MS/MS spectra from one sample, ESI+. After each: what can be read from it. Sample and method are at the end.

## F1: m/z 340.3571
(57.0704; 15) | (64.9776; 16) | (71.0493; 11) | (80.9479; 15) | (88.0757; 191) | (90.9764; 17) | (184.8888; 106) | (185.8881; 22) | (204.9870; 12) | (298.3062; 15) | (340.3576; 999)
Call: C22H46NO+; most likely C22H45NO as [M+H]+. No structure assigned. (p = 0.95). RT 9.2 min.
Peak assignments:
  m/z 57.0704 C4H9+
  m/z 71.0493 C4H7O+
  m/z 88.0757 C4H10NO+
  m/z 340.3576 precursor
Structure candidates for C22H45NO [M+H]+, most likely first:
  N-octadecylbutanamide, CCCCCCCCCCCCCCCCCCNC(=O)CCC 19%
  2-methyl-N-octadecylpropanamide, CCCCCCCCCCCCCCCCCCNC(=O)C(C)C 5%
  Docosanamide, CCCCCCCCCCCCCCCCCCCCCC(N)=O 5%
  not listed 71%

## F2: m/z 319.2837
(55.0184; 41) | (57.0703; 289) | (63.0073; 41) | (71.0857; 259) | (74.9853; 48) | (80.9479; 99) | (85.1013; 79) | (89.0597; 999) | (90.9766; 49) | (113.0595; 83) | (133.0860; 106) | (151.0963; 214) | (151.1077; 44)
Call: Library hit: Triethylene Glycol Monododecyl Ether; C18H38O4; [M+H]+; CCCCCCCCCCCCOCCOCCOCCO. Branching and double-bond position are not determined by this spectrum. RT 7.1 min.
Peak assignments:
  m/z 57.0703 C4H9+
  m/z 71.0857 C5H11+
  m/z 85.1013 C6H13+
  m/z 151.0963 C6H15O4+

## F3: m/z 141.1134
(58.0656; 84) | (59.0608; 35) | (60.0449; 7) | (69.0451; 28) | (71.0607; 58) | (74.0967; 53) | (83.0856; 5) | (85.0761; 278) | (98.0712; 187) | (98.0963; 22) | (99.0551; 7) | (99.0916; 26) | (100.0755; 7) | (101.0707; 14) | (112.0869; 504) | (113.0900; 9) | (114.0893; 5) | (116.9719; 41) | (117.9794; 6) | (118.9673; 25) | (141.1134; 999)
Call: C6H13N4+; most likely C6H12N4 as [M+H]+. No structure assigned. Class: Diazinanes. (p = 0.71). RT 9.4 min.
Peak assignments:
  m/z 58.0656 C3H8N+ (loss of C3H5N3)
  m/z 59.0608 C2H7N2+ (loss of C4H6N2)
  m/z 69.0451 C3H5N2+ (loss of C3H8N2)
  m/z 71.0607 C3H7N2+ (loss of C3H6N2)
  m/z 74.0967 C4H12N+ (loss of C2HN3)
  m/z 85.0761 C4H9N2+ (loss of C2H4N2)
  m/z 98.0712 C4H8N3+ (loss of C2H5N)
  m/z 99.0916 C5H11N2+ (loss of CH2N2)
  m/z 112.0869 C5H10N3+ (loss of CH3N)
  m/z 141.1134 precursor
Structure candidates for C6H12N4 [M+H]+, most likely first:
  Methenamine, C1N2CN3CN1CN(C2)C3 30%
  1,3,5,7-tetrazatricyclo[5.1.1.13,5]decane, C1N2CN1CN1CN(C1)C2 17%
  1,3,6,8-tetrazatricyclo[4.3.1.03,8]decane, C1CN2CN3CN1CN2C3 6%
  2-imidazolidin-2-ylideneimidazolidine, C1CNC(=C2NCCN2)N1 4%
  not listed 43%

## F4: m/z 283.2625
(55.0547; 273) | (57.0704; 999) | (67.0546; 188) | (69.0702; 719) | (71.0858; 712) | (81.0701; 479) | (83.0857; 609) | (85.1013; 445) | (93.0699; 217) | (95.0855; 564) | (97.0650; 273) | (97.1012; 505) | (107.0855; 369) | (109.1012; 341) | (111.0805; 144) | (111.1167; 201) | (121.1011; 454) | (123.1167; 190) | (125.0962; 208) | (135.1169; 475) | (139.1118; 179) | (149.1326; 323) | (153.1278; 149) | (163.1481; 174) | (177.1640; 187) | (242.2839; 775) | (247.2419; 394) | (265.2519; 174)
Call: The ion is C18H35O2+. Class: Fatty Acyls. (p = 1.00). RT 6.9 min.
Peak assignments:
  m/z 55.0547 C4H7+
  m/z 57.0704 C4H9+
  m/z 67.0546 C5H7+
  m/z 69.0702 C5H9+
  m/z 71.0858 C5H11+
  m/z 81.0701 C6H9+
  m/z 83.0857 C6H11+
  m/z 85.1013 C6H13+
  m/z 93.0699 C7H9+
  m/z 95.0855 C7H11+
  m/z 97.0650 C6H9O+
  m/z 97.1012 C7H13+
  m/z 107.0855 C8H11+
  m/z 109.1012 C8H13+
  m/z 111.0805 C7H11O+
  m/z 111.1167 C8H15+
  m/z 121.1011 C9H13+
  m/z 123.1167 C9H15+
  m/z 125.0962 C8H13O+
  m/z 135.1169 C10H15+
  m/z 139.1118 C9H15O+
  m/z 149.1326 C11H17+
  m/z 153.1278 C10H17O+
  m/z 247.2419 C18H31+ (loss of 2 H2O)
  m/z 265.2519 C18H33O+ (loss of H2O)

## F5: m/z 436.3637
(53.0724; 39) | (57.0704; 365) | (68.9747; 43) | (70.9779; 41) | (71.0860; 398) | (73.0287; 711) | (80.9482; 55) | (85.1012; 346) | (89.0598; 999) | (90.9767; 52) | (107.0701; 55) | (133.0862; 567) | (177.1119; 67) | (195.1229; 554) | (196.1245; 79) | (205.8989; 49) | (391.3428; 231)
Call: C23H50NO6+; most likely C23H46O6 as [M+NH4]+. No structure assigned. Class: Carboxylic acids and derivatives. (p = 0.90). RT 8.3 min.
Peak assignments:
  m/z 57.0704 C4H9+
  m/z 71.0860 C5H11+
  m/z 73.0287 C3H5O2+
  m/z 85.1012 C6H13+
  m/z 107.0701 C4H11O3+
  m/z 195.1229 C8H19O5+
  m/z 391.3428 C22H47O5+ (loss of CH3NO)
Structure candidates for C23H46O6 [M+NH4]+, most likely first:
  CCCCCCCCCCCCCCOCCOCCOCCOCCOC=O (in silico) 21%
  not listed 79%

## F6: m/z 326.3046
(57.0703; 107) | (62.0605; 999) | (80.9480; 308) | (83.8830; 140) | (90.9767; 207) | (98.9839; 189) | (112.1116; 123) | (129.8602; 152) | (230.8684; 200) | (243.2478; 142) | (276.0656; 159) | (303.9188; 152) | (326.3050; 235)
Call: Level 3: NAE 18:1 | C20H39NO2 | [M+H]+. RT 7.4 min.
Peak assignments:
  m/z 57.0703 C4H9+
  m/z 62.0605 C2H8NO+
  m/z 112.1116 C7H14N+
  m/z 326.3050 precursor

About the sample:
Source: Mus musculus
MS platform: Q Exactive
Preparation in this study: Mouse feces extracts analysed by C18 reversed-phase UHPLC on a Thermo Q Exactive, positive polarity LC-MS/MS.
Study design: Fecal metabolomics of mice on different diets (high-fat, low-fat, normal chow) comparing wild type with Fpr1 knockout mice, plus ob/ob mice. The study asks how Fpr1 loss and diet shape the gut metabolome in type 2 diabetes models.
Material: feces
Medium: high-fat diet
Genotype: Fpr1 knockout
Dataset: SEED - Fpr1
MassIVE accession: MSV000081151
